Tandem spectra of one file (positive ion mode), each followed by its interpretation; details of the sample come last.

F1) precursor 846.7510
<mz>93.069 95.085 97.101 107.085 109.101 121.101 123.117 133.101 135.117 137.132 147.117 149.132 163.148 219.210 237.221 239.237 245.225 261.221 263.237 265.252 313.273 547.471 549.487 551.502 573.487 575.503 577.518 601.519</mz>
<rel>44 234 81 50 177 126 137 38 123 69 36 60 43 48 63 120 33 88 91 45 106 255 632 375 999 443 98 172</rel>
<annotation>"C7H9+" "C7H11+" "C7H13+" "C8H11+" "C8H13+" "C9H13+" "C9H15+" "" "C10H15+" "C10H17+" "" "C11H17+" "C12H19+" "C16H27+" "C16H29O+" "C16H31O+" "" "C18H29O+" "C18H31O+" "C18H33O+" "C19H37O3+" "C35H63O4+" "C35H65O4+" "C35H67O4+" "C37H65O4+" "C37H67O4+" "C37H69O4+" "C39H69O4+"</annotation>
-> Level 3: TG 50:3 | C53H96O6 | [M+NH4]+. Only the total of carbons and double bonds is known. tR 27.3 min.

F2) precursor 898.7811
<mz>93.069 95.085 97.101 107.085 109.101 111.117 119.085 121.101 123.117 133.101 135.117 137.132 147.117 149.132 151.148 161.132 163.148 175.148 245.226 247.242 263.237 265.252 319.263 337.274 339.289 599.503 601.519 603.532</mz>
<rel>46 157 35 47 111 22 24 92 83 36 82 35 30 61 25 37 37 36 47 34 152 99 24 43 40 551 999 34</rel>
<annotation>"C7H9+" "C7H11+" "" "C8H11+" "C8H13+" "" "" "C9H13+" "C9H15+" "" "C10H15+" "" "" "C11H17+" "" "" "" "" "C18H29+" "" "C18H31O+" "C18H33O+" "" "C21H37O3+" "C21H39O3+" "C39H67O4+" "C39H69O4+" ""</annotation>
-> [M+NH4]+ of TG 54:5, C57H100O6 (rule-based lipid annotation). Sum composition; the individual chains are not resolved. tR 27.2 min.

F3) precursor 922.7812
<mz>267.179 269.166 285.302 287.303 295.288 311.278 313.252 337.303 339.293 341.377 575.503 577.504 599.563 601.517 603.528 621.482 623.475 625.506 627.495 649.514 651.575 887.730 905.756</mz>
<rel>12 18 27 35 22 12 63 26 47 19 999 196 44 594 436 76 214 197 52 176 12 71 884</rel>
<annotation>"" "" "" "" "" "" "C22H33O+" "" "" "" "C37H67O4+" "C36H67NO4+•" "" "C39H69O4+" "" "" "" "C40H67NO4+•" "C40H67O5+" "" "" "" "C59H101O6+ (loss of NH3)"</annotation>
-> Ion C59H104NO6+, likely [M+NH4]+ of C59H100O6; structure open. Class: Glycerolipids. (p = 1.00). tR 27.2 min.

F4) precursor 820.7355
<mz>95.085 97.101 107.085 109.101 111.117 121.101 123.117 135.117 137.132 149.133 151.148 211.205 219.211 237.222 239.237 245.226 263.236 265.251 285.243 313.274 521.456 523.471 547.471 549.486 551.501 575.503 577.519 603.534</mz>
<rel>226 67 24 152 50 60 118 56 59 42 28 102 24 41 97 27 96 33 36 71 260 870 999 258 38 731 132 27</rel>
<annotation>"C7H11+" "C7H13+" "" "C8H13+" "C8H15+" "C9H13+" "C9H15+" "C10H15+" "C10H17+" "C11H17+" "" "C14H27O+" "" "C16H29O+" "C16H31O+" "" "C18H31O+" "" "" "C19H37O3+" "C33H61O4+" "C33H63O4+" "C35H63O4+" "C35H65O4+" "" "C37H67O4+" "C37H69O4+" ""</annotation>
-> [M+NH4]+ of TG 48:2, C51H94O6 (rule-based lipid annotation). Only the total of carbons and double bonds is known. tR 27.2 min.

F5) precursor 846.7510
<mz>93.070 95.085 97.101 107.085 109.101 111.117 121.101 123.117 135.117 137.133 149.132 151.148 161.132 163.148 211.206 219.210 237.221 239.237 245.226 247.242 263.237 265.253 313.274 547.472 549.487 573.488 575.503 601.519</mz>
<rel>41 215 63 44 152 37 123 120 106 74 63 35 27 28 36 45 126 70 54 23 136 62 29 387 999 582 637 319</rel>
<annotation>"C7H9+" "C7H11+" "C7H13+" "C8H11+" "C8H13+" "" "C9H13+" "C9H15+" "C10H15+" "C10H17+" "C11H17+" "" "" "" "" "C16H27+" "C16H29O+" "C16H31O+" "C18H29+" "" "C18H31O+" "C18H33O+" "" "C35H63O4+" "C35H65O4+" "C37H65O4+" "C37H67O4+" "C39H69O4+"</annotation>
-> Lipid: TG 50:3 (C53H96O6, [M+NH4]+). tR 27.1 min.

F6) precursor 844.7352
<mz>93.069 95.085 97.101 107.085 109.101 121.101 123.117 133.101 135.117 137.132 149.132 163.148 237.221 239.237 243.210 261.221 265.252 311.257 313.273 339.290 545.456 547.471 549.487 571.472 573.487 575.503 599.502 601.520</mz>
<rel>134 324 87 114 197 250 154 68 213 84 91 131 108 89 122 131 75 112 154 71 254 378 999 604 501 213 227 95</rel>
<annotation>"C7H9+" "C7H11+" "C7H13+" "C8H11+" "C8H13+" "C9H13+" "C9H15+" "C10H13+" "C10H15+" "C10H17+" "C11H17+" "C12H19+" "C16H29O+" "C16H31O+" "C18H27+" "C18H29O+" "C18H33O+" "C19H35O3+" "C19H37O3+" "C21H39O3+" "C35H61O4+" "C35H63O4+" "C35H65O4+" "C37H63O4+" "C37H65O4+" "C37H67O4+" "C39H67O4+" "C39H69O4+"</annotation>
-> [M+NH4]+ of TG 50:4, C53H94O6 (rule-based lipid annotation). Sum composition; the individual chains are not resolved. tR 26.9 min.

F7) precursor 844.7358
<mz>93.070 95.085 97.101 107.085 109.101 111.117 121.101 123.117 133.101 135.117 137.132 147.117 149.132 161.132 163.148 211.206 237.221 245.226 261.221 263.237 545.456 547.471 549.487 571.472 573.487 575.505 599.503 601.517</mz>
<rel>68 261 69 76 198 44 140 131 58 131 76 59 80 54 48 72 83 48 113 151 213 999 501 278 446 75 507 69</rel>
<annotation>"C7H9+" "C7H11+" "C7H13+" "C8H11+" "C8H13+" "C8H15+" "C9H13+" "C9H15+" "C10H13+" "C10H15+" "C10H17+" "C11H15+" "C11H17+" "C12H17+" "C12H19+" "C14H27O+" "C16H29O+" "C18H29+" "C18H29O+" "C18H31O+" "C35H61O4+" "C35H63O4+" "C35H65O4+" "C37H63O4+" "C37H65O4+" "" "C39H67O4+" "C39H69O4+"</annotation>
-> triacylglycerol; TG 50:4; C53H94O6; [M+NH4]+. tR 26.7 min.

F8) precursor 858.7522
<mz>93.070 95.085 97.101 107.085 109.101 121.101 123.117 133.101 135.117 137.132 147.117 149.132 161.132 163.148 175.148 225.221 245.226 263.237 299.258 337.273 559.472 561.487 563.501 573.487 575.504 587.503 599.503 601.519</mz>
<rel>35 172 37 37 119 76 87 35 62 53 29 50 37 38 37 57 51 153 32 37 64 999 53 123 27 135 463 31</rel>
<annotation>"" "C7H11+" "" "" "C8H13+" "C9H13+" "C9H15+" "" "C10H15+" "C10H17+" "" "C11H17+" "" "" "" "C15H29O+" "C18H29+" "C18H31O+" "" "" "C36H63O4+" "C36H65O4+" "C36H67O4+" "C37H65O4+" "" "C38H67O4+" "C39H67O4+" ""</annotation>
-> Lipid: TG 51:4 (C54H96O6, [M+NH4]+). tR 26.9 min.

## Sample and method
Organism: Homo sapiens
Acquired on: LTQ Velos ETD
Study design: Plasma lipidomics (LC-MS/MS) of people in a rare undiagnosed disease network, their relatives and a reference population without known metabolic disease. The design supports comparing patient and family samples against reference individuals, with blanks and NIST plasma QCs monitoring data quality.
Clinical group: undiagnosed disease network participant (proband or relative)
Material: blood plasma
Method: LC-MS/MS lipidomics positive mode
Project: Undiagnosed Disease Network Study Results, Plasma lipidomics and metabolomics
